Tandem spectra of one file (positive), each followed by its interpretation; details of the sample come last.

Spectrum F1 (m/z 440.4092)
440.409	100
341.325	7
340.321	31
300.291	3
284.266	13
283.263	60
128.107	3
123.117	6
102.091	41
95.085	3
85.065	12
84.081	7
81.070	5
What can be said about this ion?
Ion C27H54NO3+, likely [M+H]+ of C27H53NO3; structure open. Confidence 0.95. Retention time: 13.8 min.
Peak assignments: 81.070: C6H9+; 84.081: C5H10N+; 85.065: C5H9O+; 95.085: C7H11+; 102.091: C5H12NO+; 123.117: C9H15+; 128.107: C7H14NO+; 283.263: C18H35O2+; 300.291: C18H38NO2+; 340.321: C21H42NO2+; 440.409: precursor
Chance of each structure for C27H53NO3 [M+H]+: CCCCCCCCCCCCCCCC(=O)OCCN1C(C)(C)CC(O)CC1(C)C (in silico), p=0.20; none of these, p=0.80

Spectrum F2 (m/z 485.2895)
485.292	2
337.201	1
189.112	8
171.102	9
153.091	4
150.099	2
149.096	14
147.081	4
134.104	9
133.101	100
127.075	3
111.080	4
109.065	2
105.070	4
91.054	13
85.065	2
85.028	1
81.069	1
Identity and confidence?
Level 3: C29H40O6 | [M+H]+ | CCCc1ccc(C2OC(C(O)CO)C3OC(c4ccc(CCC)cc4)OC(CCC)C3O2)cc1 or isomer. Belongs to Benzenoids > Benzene and substituted derivatives. Retention time: 14.0 min.
Peak assignments: 91.054: C7H7+; 105.070: C8H9+; 111.080: C7H11O+; 133.101: C10H13+; 147.081: C10H11O+; 149.096: C10H13O+; 153.091: C9H13O2+; 485.292: precursor

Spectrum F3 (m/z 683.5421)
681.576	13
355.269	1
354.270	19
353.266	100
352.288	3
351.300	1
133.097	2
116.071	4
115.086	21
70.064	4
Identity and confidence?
Composition C38H76NaO8+; not identified further. Confidence 0.91. Retention time: 14.8 min.

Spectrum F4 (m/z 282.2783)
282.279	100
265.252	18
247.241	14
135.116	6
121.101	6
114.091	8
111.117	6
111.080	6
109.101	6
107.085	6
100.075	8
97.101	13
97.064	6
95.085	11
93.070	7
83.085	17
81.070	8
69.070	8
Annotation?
[M+H]+ of FA 18:1 amide, C18H35NO; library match, given at the level the spectrum supports. (fatty acid amide). Retention time: 14.9 min.
Peak assignments: 69.070: C5H9+; 81.070: C6H9+; 83.085: C6H11+; 93.070: C7H9+; 95.085: C7H11+; 97.101: C7H13+; 100.075: C5H10NO+; 107.085: C8H11+; 109.101: C8H13+; 111.117: C8H15+; 114.091: C6H12NO+; 121.101: C9H13+; 135.116: C10H15+; 247.241: C18H31+ (loss of H2O + NH3); 265.252: C18H33O+ (loss of NH3); 282.279: precursor

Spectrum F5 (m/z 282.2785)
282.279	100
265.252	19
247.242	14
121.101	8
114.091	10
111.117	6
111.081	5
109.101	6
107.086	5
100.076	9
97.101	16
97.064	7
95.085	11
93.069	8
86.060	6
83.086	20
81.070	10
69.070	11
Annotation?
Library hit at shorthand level: FA 18:1 amide | C18H35NO | [M+H]+. (fatty acid amide). Retention time: 14.7 min.
Peak assignments: 81.070: C6H9+; 83.086: C6H11+; 86.060: C4H8NO+; 93.069: C7H9+; 95.085: C7H11+; 97.064: C6H9O+; 97.101: C7H13+; 100.076: C5H10NO+; 107.086: C8H11+; 109.101: C8H13+; 111.081: C7H11O+; 111.117: C8H15+; 114.091: C6H12NO+; 121.101: C9H13+; 247.242: C18H31+ (loss of H2O + NH3); 265.252: C18H33O+ (loss of NH3); 282.279: precursor

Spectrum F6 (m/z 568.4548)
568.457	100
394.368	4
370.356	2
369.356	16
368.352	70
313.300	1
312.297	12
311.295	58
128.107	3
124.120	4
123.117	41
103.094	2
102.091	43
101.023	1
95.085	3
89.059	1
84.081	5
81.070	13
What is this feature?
Ion C33H62NO6+, likely [M+H]+ of C33H61NO6; structure open. Class: Fatty Acyls. Confidence 0.96. Retention time: 15.6 min.
Peak assignments: 81.070: C6H9+; 84.081: C5H10N+; 95.085: C7H11+; 102.091: C5H12NO+; 123.117: C9H15+; 311.295: C20H39O2+; 368.352: C23H46NO2+; 394.368: C25H48NO2+; 568.457: precursor
Chance of each structure for C33H61NO6 [M+H]+: CCCCCCCCCCCCCCCCCC(=O)OCCN1C(C)(C)CC(OC(=O)CCC(=O)O)CC1(C)C (in silico), p=0.22; none of these, p=0.78

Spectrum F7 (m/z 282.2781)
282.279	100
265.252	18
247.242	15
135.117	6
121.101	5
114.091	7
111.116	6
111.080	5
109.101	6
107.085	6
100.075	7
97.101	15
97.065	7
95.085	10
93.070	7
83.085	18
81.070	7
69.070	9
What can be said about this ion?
FA 18:1 amide, C18H35NO, [M+H]+ (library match). (fatty acid amide). Retention time: 14.9 min.
Peak assignments: 69.070: C5H9+; 81.070: C6H9+; 83.085: C6H11+; 93.070: C7H9+; 95.085: C7H11+; 97.101: C7H13+; 100.075: C5H10NO+; 107.085: C8H11+; 109.101: C8H13+; 111.116: C8H15+; 114.091: C6H12NO+; 121.101: C9H13+; 135.117: C10H15+; 247.242: C18H31+ (loss of H2O + NH3); 265.252: C18H33O+ (loss of NH3); 282.279: precursor

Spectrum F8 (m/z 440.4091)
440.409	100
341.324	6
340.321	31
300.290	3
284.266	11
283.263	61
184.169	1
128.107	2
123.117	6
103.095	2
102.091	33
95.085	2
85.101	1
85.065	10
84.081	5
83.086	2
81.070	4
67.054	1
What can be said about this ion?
Ion C27H54NO3+, likely [M+H]+ of C27H53NO3; structure open. Confidence 0.95. Retention time: 14.0 min.
Peak assignments: 81.070: C6H9+; 84.081: C5H10N+; 85.065: C5H9O+; 102.091: C5H12NO+; 123.117: C9H15+; 283.263: C18H35O2+; 300.290: C18H38NO2+; 340.321: C21H42NO2+; 440.409: precursor
Chance of each structure for C27H53NO3 [M+H]+: CCCCCCCCCCCCCCCC(=O)OCCN1C(C)(C)CC(O)CC1(C)C (in silico), p=0.20; none of these, p=0.80

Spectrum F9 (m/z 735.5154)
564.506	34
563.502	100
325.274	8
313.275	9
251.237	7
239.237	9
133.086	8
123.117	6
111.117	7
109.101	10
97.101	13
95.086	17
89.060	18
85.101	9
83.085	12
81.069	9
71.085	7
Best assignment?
Ion C39H76O10P+, likely [M+H]+ of C39H75O10P; structure open. Class: Glycerophospholipids. Confidence 0.98. Retention time: 15.1 min.
Peak assignments: 71.085: C5H11+; 81.069: C6H9+; 83.085: C6H11+; 85.101: C6H13+; 95.086: C7H11+; 97.101: C7H13+; 109.101: C8H13+; 111.117: C8H15+; 123.117: C9H15+; 239.237: C16H31O+; 251.237: C17H31O+; 313.275: C19H37O3+; 325.274: C20H37O3+; 563.502: C36H67O4+

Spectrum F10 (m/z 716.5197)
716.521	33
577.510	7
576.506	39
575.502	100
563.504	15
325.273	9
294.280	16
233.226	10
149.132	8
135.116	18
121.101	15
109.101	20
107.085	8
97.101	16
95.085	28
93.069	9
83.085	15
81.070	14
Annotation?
Level 3: PE 34:2 | C39H74NO8P | [M+H]+. Sum composition; the individual chains are not resolved. Retention time: 15.5 min.
Peak assignments: 81.070: C6H9+; 83.085: C6H11+; 93.069: C7H9+; 95.085: C7H11+; 97.101: C7H13+; 107.085: C8H11+; 109.101: C8H13+; 121.101: C9H13+; 135.116: C10H15+; 149.132: C11H17+; 233.226: C17H29+; 294.280: C19H36NO+; 325.273: C20H37O3+; 563.504: C36H67O4+; 575.502: C37H67O4+; 716.521: precursor

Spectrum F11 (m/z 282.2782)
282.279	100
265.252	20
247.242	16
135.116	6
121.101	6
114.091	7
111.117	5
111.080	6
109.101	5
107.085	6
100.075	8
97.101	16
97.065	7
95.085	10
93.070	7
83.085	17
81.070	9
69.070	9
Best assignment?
FA 18:1 amide, C18H35NO, [M+H]+ (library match). (fatty acid amide). Retention time: 14.7 min.
Peak assignments: 81.070: C6H9+; 83.085: C6H11+; 93.070: C7H9+; 95.085: C7H11+; 97.065: C6H9O+; 97.101: C7H13+; 100.075: C5H10NO+; 107.085: C8H11+; 109.101: C8H13+; 111.080: C7H11O+; 111.117: C8H15+; 114.091: C6H12NO+; 121.101: C9H13+; 135.116: C10H15+; 247.242: C18H31+ (loss of H2O + NH3); 265.252: C18H33O+ (loss of NH3); 282.279: precursor

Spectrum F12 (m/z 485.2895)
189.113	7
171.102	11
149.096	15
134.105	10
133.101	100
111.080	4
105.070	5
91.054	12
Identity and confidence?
C29H40O6, [M+H]+: CCCc1ccc(C2OC(C(O)CO)C3OC(c4ccc(CCC)cc4)OC(CCC)C3O2)cc1 or an isomer (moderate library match). (Benzenoids / Benzene and substituted derivatives). Retention time: 14.0 min.
Peak assignments: 91.054: C7H7+; 105.070: C8H9+; 111.080: C7H11O+; 133.101: C10H13+; 149.096: C10H13O+

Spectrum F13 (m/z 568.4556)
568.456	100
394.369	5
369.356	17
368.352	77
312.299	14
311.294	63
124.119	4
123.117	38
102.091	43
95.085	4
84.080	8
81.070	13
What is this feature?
Ion C33H62NO6+, likely [M+H]+ of C33H61NO6; structure open. Class: Fatty Acyls. Confidence 0.97. Retention time: 15.6 min.
Peak assignments: 81.070: C6H9+; 84.080: C5H10N+; 95.085: C7H11+; 102.091: C5H12NO+; 123.117: C9H15+; 311.294: C20H39O2+; 368.352: C23H46NO2+; 394.369: C25H48NO2+; 568.456: precursor
Chance of each structure for C33H61NO6 [M+H]+: CCCCCCCCCCCCCCCCCC(=O)OCCN1C(C)(C)CC(OC(=O)CCC(=O)O)CC1(C)C (in silico), p=0.22; none of these, p=0.78

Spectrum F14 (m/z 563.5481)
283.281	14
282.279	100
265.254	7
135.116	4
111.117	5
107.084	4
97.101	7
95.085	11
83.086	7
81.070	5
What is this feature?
Composition C36H71N2O2+; not identified further. Class: Fatty Acyls. Confidence 0.98. Retention time: 14.9 min.
Peak assignments: 81.070: C6H9+; 83.086: C6H11+; 95.085: C7H11+; 97.101: C7H13+; 111.117: C8H15+; 135.116: C10H15+; 265.254: C18H33O+; 282.279: C18H36NO+

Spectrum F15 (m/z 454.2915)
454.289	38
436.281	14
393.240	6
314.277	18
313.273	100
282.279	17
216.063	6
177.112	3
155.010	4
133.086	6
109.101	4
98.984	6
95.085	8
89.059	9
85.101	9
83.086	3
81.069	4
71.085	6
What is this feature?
Lipid: LPE 16:0 (C21H44NO7P, [M+H]+). Retention time: 11.6 min.
Peak assignments: 71.085: C5H11+; 81.069: C6H9+; 85.101: C6H13+; 89.059: C4H9O2+; 95.085: C7H11+; 98.984: H4O4P+; 109.101: C8H13+; 133.086: C6H13O3+; 155.010: C3H8O5P+; 216.063: C5H15NO6P+; 282.279: C18H36NO+; 313.273: C19H37O3+; 393.240: C19H38O6P+ (loss of C2H7NO); 436.281: C21H43NO6P+ (loss of H2O); 454.289: precursor

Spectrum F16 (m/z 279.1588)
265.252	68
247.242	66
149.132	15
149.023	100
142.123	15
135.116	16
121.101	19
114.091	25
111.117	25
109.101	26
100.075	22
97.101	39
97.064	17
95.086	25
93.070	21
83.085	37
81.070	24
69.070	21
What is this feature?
Ion C16H23O4+, likely [M+H]+ of C16H22O4; structure open. Confidence 0.90. Retention time: 14.8 min.
Peak assignments: 69.070: C5H9+; 81.070: C6H9+; 83.085: C6H11+; 93.070: C7H9+; 95.086: C7H11+; 97.064: C6H9O+; 97.101: C7H13+; 109.101: C8H13+; 111.117: C8H15+; 121.101: C9H13+; 135.116: C10H15+; 149.023: C8H5O3+; 149.132: C11H17+

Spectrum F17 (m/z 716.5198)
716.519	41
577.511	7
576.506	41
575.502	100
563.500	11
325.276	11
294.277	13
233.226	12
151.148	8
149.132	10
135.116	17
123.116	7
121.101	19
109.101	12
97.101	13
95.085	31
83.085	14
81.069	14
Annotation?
PE 34:2, C39H74NO8P, [M+H]+; phosphatidylethanolamine by its class-specific fragments. Retention time: 15.0 min.
Peak assignments: 81.069: C6H9+; 83.085: C6H11+; 95.085: C7H11+; 97.101: C7H13+; 109.101: C8H13+; 121.101: C9H13+; 123.116: C9H15+; 135.116: C10H15+; 149.132: C11H17+; 151.148: C11H19+; 233.226: C17H29+; 294.277: C19H36NO+; 563.500: C36H67O4+; 575.502: C37H67O4+; 716.519: precursor

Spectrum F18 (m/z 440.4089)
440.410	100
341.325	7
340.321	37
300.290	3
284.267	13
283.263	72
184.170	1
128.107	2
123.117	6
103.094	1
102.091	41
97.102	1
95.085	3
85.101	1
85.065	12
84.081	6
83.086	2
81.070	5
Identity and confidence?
Ion C27H54NO3+, likely [M+H]+ of C27H53NO3; structure open. Confidence 0.95. Retention time: 14.1 min.
Peak assignments: 81.070: C6H9+; 84.081: C5H10N+; 85.065: C5H9O+; 102.091: C5H12NO+; 123.117: C9H15+; 283.263: C18H35O2+; 300.290: C18H38NO2+; 340.321: C21H42NO2+; 440.410: precursor
Chance of each structure for C27H53NO3 [M+H]+: CCCCCCCCCCCCCCCC(=O)OCCN1C(C)(C)CC(O)CC1(C)C (in silico), p=0.20; none of these, p=0.80

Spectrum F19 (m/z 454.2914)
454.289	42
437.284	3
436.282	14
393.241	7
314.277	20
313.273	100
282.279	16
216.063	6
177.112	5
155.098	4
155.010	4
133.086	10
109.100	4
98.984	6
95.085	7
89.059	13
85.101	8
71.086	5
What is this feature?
Level 3: LPE 16:0 | C21H44NO7P | [M+H]+. The spectrum gives chain length, not branching or attachment site. Retention time: 11.6 min.
Peak assignments: 71.086: C5H11+; 85.101: C6H13+; 89.059: C4H9O2+; 95.085: C7H11+; 98.984: H4O4P+; 109.100: C8H13+; 133.086: C6H13O3+; 177.112: C8H17O4+; 216.063: C5H15NO6P+; 282.279: C18H36NO+; 313.273: C19H37O3+; 393.241: C19H38O6P+ (loss of C2H7NO); 436.282: C21H43NO6P+ (loss of H2O); 454.289: precursor

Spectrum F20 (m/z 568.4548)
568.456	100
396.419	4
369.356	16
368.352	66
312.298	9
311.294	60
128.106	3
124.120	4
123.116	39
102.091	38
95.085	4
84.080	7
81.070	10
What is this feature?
Ion C33H62NO6+, likely [M+H]+ of C33H61NO6; structure open. Class: Fatty Acyls. Confidence 0.96. Retention time: 15.6 min.
Peak assignments: 81.070: C6H9+; 84.080: C5H10N+; 95.085: C7H11+; 102.091: C5H12NO+; 123.116: C9H15+; 128.106: C7H14NO+; 311.294: C20H39O2+; 368.352: C23H46NO2+; 396.419: C26H54NO+; 568.456: precursor
Chance of each structure for C33H61NO6 [M+H]+: CCCCCCCCCCCCCCCCCC(=O)OCCN1C(C)(C)CC(OC(=O)CCC(=O)O)CC1(C)C (in silico), p=0.22; none of these, p=0.78

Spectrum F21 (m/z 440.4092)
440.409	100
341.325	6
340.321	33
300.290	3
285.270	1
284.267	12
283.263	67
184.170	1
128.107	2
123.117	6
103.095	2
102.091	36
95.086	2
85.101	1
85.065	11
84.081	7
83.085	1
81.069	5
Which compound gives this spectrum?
Ion C27H54NO3+, likely [M+H]+ of C27H53NO3; structure open. Confidence 0.95. Retention time: 14.0 min.
Peak assignments: 81.069: C6H9+; 84.081: C5H10N+; 85.065: C5H9O+; 102.091: C5H12NO+; 123.117: C9H15+; 283.263: C18H35O2+; 300.290: C18H38NO2+; 340.321: C21H42NO2+; 440.409: precursor
Chance of each structure for C27H53NO3 [M+H]+: CCCCCCCCCCCCCCCC(=O)OCCN1C(C)(C)CC(O)CC1(C)C (in silico), p=0.20; none of these, p=0.80

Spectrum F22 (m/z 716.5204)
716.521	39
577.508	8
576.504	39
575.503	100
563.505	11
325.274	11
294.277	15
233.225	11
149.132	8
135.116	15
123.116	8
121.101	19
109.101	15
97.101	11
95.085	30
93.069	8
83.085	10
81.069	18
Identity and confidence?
Fragments are those of a phosphatidylethanolamine. Mass fits PE 34:2, C39H74NO8P, as [M+H]+. Retention time: 15.5 min.
Peak assignments: 81.069: C6H9+; 83.085: C6H11+; 93.069: C7H9+; 95.085: C7H11+; 97.101: C7H13+; 109.101: C8H13+; 121.101: C9H13+; 123.116: C9H15+; 135.116: C10H15+; 149.132: C11H17+; 233.225: C17H29+; 294.277: C19H36NO+; 325.274: C20H37O3+; 563.505: C36H67O4+; 575.503: C37H67O4+; 716.521: precursor

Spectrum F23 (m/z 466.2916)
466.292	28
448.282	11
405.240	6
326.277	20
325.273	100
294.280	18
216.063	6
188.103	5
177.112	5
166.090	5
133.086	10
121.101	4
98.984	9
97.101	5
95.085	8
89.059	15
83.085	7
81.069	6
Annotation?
Fragments are those of a lysophosphatidylethanolamine. Mass fits LPE 17:1, C22H44NO7P, as [M+H]+. Retention time: 11.4 min.
Peak assignments: 81.069: C6H9+; 83.085: C6H11+; 89.059: C4H9O2+; 95.085: C7H11+; 97.101: C7H13+; 98.984: H4O4P+; 121.101: C9H13+; 133.086: C6H13O3+; 177.112: C8H17O4+; 216.063: C5H15NO6P+; 294.280: C19H36NO+; 325.273: C20H37O3+; 405.240: C20H38O6P+ (loss of C2H7NO); 448.282: C22H43NO6P+ (loss of H2O); 466.292: precursor

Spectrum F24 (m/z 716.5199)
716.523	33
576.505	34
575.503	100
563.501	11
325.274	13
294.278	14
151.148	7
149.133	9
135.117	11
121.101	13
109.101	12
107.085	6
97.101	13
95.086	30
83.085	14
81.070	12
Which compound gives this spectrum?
[M+H]+ of PE 34:2, C39H74NO8P (rule-based lipid annotation). Retention time: 14.9 min.
Peak assignments: 81.070: C6H9+; 83.085: C6H11+; 95.086: C7H11+; 97.101: C7H13+; 107.085: C8H11+; 109.101: C8H13+; 121.101: C9H13+; 135.117: C10H15+; 149.133: C11H17+; 151.148: C11H19+; 294.278: C19H36NO+; 325.274: C20H37O3+; 563.501: C36H67O4+; 575.503: C37H67O4+; 716.523: precursor

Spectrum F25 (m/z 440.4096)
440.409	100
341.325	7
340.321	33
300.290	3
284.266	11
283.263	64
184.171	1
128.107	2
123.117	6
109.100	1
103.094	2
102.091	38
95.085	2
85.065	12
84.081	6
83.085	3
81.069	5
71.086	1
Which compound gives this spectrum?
Ion C27H54NO3+, likely [M+H]+ of C27H53NO3; structure open. Confidence 0.95. Retention time: 13.8 min.
Peak assignments: 81.069: C6H9+; 83.085: C6H11+; 84.081: C5H10N+; 85.065: C5H9O+; 102.091: C5H12NO+; 123.117: C9H15+; 283.263: C18H35O2+; 300.290: C18H38NO2+; 340.321: C21H42NO2+; 440.409: precursor
Chance of each structure for C27H53NO3 [M+H]+: CCCCCCCCCCCCCCCC(=O)OCCN1C(C)(C)CC(O)CC1(C)C (in silico), p=0.20; none of these, p=0.80

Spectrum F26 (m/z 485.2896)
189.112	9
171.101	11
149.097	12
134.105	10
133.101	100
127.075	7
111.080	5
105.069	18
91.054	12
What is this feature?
Level 3: C29H40O6 | [M+H]+ | CCCc1ccc(C2OC(C(O)CO)C3OC(c4ccc(CCC)cc4)OC(CCC)C3O2)cc1 or isomer. (Benzenoids / Benzene and substituted derivatives). Retention time: 14.2 min.
Peak assignments: 91.054: C7H7+; 105.069: C8H9+; 111.080: C7H11O+; 133.101: C10H13+; 149.097: C10H13O+

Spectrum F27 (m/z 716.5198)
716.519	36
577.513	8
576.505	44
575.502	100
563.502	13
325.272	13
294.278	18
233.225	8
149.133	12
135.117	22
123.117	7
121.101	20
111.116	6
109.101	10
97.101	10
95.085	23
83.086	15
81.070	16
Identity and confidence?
phosphatidylethanolamine; PE 34:2; C39H74NO8P; [M+H]+. Retention time: 15.0 min.
Peak assignments: 81.070: C6H9+; 83.086: C6H11+; 95.085: C7H11+; 97.101: C7H13+; 109.101: C8H13+; 111.116: C8H15+; 121.101: C9H13+; 123.117: C9H15+; 135.117: C10H15+; 149.133: C11H17+; 233.225: C17H29+; 294.278: C19H36NO+; 325.272: C20H37O3+; 563.502: C36H67O4+; 575.502: C37H67O4+; 716.519: precursor

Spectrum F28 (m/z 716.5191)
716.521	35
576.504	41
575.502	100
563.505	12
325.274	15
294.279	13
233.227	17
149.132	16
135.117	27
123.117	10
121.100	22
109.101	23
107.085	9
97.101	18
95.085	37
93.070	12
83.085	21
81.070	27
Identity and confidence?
phosphatidylethanolamine; PE 34:2; C39H74NO8P; [M+H]+. Only the total of carbons and double bonds is known. Retention time: 15.5 min.
Peak assignments: 81.070: C6H9+; 83.085: C6H11+; 93.070: C7H9+; 95.085: C7H11+; 97.101: C7H13+; 107.085: C8H11+; 109.101: C8H13+; 121.100: C9H13+; 123.117: C9H15+; 135.117: C10H15+; 149.132: C11H17+; 233.227: C17H29+; 294.279: C19H36NO+; 325.274: C20H37O3+; 563.505: C36H67O4+; 575.502: C37H67O4+; 716.521: precursor

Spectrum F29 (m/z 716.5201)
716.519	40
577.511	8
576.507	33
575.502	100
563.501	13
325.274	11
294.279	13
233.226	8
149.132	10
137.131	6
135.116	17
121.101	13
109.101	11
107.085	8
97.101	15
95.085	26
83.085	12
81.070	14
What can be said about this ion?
phosphatidylethanolamine; PE 34:2; C39H74NO8P; [M+H]+. Retention time: 15.0 min.
Peak assignments: 81.070: C6H9+; 83.085: C6H11+; 95.085: C7H11+; 97.101: C7H13+; 107.085: C8H11+; 109.101: C8H13+; 121.101: C9H13+; 135.116: C10H15+; 137.131: C10H17+; 149.132: C11H17+; 233.226: C17H29+; 294.279: C19H36NO+; 325.274: C20H37O3+; 563.501: C36H67O4+; 575.502: C37H67O4+; 716.519: precursor

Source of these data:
Source: Burkholderia cenocepacia
Acquired on: impact II
Preparation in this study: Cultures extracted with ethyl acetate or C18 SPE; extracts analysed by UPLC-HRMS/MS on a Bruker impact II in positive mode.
Method: positive mode, impact II
Medium: M9 minimal medium
Genotype: wild type
Strain: J2315
Extract: ethyl acetate
Data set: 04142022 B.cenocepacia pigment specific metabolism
